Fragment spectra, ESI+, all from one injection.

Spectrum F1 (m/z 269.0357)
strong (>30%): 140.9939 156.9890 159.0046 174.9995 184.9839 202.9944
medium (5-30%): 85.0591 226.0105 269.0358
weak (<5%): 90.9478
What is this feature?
Unassigned. RT 0.8 min.

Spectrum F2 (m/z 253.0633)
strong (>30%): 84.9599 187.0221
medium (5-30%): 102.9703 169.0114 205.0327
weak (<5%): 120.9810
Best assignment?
Unknown. RT 0.8 min.

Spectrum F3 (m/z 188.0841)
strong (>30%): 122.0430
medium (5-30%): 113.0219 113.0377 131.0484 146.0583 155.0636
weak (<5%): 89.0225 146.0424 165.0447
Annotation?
No annotation. RT 0.8 min.

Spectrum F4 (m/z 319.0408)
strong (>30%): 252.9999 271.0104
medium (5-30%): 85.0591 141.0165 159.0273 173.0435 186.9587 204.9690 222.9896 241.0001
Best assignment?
Not annotated. RT 0.8 min.

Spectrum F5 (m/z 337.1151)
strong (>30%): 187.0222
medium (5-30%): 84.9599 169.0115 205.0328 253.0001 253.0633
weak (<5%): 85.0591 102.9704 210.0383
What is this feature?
No confident match or formula. RT 0.8 min.

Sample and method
Source given for the study: environmental samples
MS platform: Q Exactive
Preparation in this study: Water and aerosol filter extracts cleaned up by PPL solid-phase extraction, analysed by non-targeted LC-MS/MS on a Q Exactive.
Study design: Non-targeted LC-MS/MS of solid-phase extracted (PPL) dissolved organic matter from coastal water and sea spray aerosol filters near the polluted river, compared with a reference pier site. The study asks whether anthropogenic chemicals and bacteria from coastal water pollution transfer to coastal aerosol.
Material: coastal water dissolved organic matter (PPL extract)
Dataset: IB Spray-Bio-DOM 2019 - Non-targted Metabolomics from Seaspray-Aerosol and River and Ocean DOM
